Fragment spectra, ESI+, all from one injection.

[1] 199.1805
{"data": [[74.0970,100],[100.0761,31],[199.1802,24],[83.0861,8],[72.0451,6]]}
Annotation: C11H23N2O+; most likely C11H22N2O as [M+H]+. No structure assigned. Class: Organic carbonic acids and derivatives. RT = 0.1 min.
Possible structures for C11H22N2O [M+H]+ (probability): 0.20 3-cyclohexyl-1,1-diethylurea, CCN(CC)C(=O)NC1CCCCC1 | 0.80 something else

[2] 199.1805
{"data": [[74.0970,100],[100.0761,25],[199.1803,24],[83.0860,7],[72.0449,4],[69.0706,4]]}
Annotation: C11H23N2O+; most likely C11H22N2O as [M+H]+. No structure assigned. Class: Organic carbonic acids and derivatives. RT = 0.2 min.
Possible structures for C11H22N2O [M+H]+ (probability): 0.20 3-cyclohexyl-1,1-diethylurea, CCN(CC)C(=O)NC1CCCCC1 | 0.80 something else

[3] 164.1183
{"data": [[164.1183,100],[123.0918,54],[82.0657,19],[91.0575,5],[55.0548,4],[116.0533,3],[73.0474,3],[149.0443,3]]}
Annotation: The ion is C9H14N3+. RT = 0.3 min

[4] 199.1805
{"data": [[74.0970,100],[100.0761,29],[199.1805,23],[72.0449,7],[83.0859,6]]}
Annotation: C11H23N2O+; most likely C11H22N2O as [M+H]+. No structure assigned. Class: Organic carbonic acids and derivatives. RT = 0.3 min.
Possible structures for C11H22N2O [M+H]+ (probability): 0.20 3-cyclohexyl-1,1-diethylurea, CCN(CC)C(=O)NC1CCCCC1 | 0.80 something else

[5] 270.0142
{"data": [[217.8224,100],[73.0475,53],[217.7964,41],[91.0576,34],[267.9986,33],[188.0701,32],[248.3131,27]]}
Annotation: No annotation. RT = 0.3 min

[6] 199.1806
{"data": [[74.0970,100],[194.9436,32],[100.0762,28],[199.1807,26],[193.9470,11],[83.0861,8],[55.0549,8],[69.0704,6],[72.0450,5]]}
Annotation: C11H23N2O+; most likely C11H22N2O as [M+H]+. No structure assigned. Class: Organic carbonic acids and derivatives. RT = 0.4 min.
Possible structures for C11H22N2O [M+H]+ (probability): 0.20 3-cyclohexyl-1,1-diethylurea, CCN(CC)C(=O)NC1CCCCC1 | 0.80 something else

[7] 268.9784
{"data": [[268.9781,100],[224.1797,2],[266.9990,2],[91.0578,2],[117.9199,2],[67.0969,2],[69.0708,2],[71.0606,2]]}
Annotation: Not annotated. RT = 0.5 min

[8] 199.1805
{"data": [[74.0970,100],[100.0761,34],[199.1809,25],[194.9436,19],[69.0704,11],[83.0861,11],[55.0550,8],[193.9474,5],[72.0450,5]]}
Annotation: C11H23N2O+; most likely C11H22N2O as [M+H]+. No structure assigned. Class: Organic carbonic acids and derivatives. RT = 0.5 min.
Possible structures for C11H22N2O [M+H]+ (probability): 0.20 3-cyclohexyl-1,1-diethylurea, CCN(CC)C(=O)NC1CCCCC1 | 0.80 something else

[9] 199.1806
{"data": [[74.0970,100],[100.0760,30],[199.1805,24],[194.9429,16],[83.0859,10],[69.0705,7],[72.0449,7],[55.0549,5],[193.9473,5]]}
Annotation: C11H23N2O+; most likely C11H22N2O as [M+H]+. No structure assigned. Class: Organic carbonic acids and derivatives. RT = 0.6 min.
Possible structures for C11H22N2O [M+H]+ (probability): 0.20 3-cyclohexyl-1,1-diethylurea, CCN(CC)C(=O)NC1CCCCC1 | 0.80 something else

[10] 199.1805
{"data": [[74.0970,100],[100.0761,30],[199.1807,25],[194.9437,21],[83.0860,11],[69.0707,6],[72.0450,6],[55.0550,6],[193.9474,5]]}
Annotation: C11H23N2O+; most likely C11H22N2O as [M+H]+. No structure assigned. Class: Organic carbonic acids and derivatives. RT = 0.7 min.
Possible structures for C11H22N2O [M+H]+ (probability): 0.20 3-cyclohexyl-1,1-diethylurea, CCN(CC)C(=O)NC1CCCCC1 | 0.80 something else

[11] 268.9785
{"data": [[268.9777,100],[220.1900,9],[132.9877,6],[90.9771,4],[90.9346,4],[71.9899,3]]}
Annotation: No confident match or formula. RT = 0.8 min

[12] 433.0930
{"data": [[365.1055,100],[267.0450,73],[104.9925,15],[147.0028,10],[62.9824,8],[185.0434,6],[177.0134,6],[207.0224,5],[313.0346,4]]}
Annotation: Unassigned. RT = 0.9 min

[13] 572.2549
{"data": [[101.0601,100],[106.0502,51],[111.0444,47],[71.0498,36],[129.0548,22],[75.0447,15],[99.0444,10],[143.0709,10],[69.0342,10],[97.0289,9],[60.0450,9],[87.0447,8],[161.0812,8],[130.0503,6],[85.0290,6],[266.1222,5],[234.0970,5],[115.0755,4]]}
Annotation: Level 4: C23H42NO15+. RT = 0.9 min

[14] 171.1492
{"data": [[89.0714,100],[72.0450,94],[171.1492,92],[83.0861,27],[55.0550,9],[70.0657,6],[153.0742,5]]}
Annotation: C9H19N2O+; most likely C9H18N2O as [M+H]+. No structure assigned. RT = 1.0 min.
Possible structures for C9H18N2O [M+H]+ (probability): 0.28 3-Cyclohexyl-1,1-dimethylurea, CN(C)C(=O)NC1CCCCC1 | 0.72 something else

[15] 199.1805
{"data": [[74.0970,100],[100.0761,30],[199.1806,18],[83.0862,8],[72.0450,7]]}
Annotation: C11H23N2O+; most likely C11H22N2O as [M+H]+. No structure assigned. Class: Organic carbonic acids and derivatives. RT = 1.1 min.
Possible structures for C11H22N2O [M+H]+ (probability): 0.20 3-cyclohexyl-1,1-diethylurea, CCN(CC)C(=O)NC1CCCCC1 | 0.80 something else

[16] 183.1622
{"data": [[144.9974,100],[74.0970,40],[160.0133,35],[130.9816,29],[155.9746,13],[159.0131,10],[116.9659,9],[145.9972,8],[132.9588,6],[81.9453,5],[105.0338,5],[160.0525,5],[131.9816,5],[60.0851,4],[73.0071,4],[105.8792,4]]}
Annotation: Unassigned. RT = 1.1 min

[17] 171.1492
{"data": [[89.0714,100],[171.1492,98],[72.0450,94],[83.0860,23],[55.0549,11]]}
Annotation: C9H19N2O+; most likely C9H18N2O as [M+H]+. No structure assigned. RT = 1.1 min.
Possible structures for C9H18N2O [M+H]+ (probability): 0.28 3-Cyclohexyl-1,1-dimethylurea, CN(C)C(=O)NC1CCCCC1 | 0.72 something else

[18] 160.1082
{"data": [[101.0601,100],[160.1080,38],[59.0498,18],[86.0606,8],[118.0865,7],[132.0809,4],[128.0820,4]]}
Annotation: C6H14N3O2+; most likely C6H13N3O2 as [M+H]+. No structure assigned. Class: Carboxylic acids and derivatives. RT = 1.2 min.
Possible structures for C6H13N3O2 [M+H]+ (probability): 0.36 Guanidinobutyric acid methyl ester, COC(=O)CCCNC(=N)N | 0.07 delta-guanidinovaleric acid, N=C(N)NCCCCC(=O)O | 0.57 something else

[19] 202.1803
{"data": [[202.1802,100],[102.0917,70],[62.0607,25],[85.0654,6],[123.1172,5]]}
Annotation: 4-Hydroxy-1-(2-hydroxyethyl)-2,2,6,6-tetramethylpiperidine, C11H23NO2, [M+H]+, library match (level 2). SMILES CC1(C)CC(O)CC(C)(C)N1CCO. RT = 1.2 min

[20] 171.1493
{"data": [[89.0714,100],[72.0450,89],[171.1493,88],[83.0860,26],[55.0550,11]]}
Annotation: C9H19N2O+; most likely C9H18N2O as [M+H]+. No structure assigned. RT = 1.2 min.
Possible structures for C9H18N2O [M+H]+ (probability): 0.28 3-Cyclohexyl-1,1-dimethylurea, CN(C)C(=O)NC1CCCCC1 | 0.72 something else

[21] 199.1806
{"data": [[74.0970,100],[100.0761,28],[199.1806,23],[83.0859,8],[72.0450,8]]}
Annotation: C11H23N2O+; most likely C11H22N2O as [M+H]+. No structure assigned. Class: Organic carbonic acids and derivatives. RT = 1.2 min.
Possible structures for C11H22N2O [M+H]+ (probability): 0.20 3-cyclohexyl-1,1-diethylurea, CCN(CC)C(=O)NC1CCCCC1 | 0.80 something else

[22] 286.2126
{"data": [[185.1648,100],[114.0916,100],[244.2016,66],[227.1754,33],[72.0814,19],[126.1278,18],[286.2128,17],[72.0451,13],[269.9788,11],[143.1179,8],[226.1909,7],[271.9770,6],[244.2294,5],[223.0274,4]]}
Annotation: C14H28N3O3+; most likely C14H27N3O3 as [M+H]+. No structure assigned. Class: Carboxylic acids and derivatives. RT = 1.2 min.
Possible structures for C14H27N3O3 [M+H]+ (probability): 0.11 CC(=O)NCCCCN(CCCCNC(C)=O)C(C)=O (in silico) | 0.06 6-acetamido-N-(4-acetamidobutyl)hexanamide, CC(=O)NCCCCCC(=O)NCCCCNC(C)=O | 0.05 CC(=O)NCCCCNCCCCN(C(C)=O)C(C)=O (in silico) | 0.78 something else

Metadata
Species: Nodularia sphaerocarpa PCC 7804
MS platform: Q Exactive HF
Material: culture supernatant
Extract: solid phase extraction
Setting: shaking flask culture
Data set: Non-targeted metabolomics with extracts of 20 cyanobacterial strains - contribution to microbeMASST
Tags: Cyanobacteria, Non-targeted metabolomics
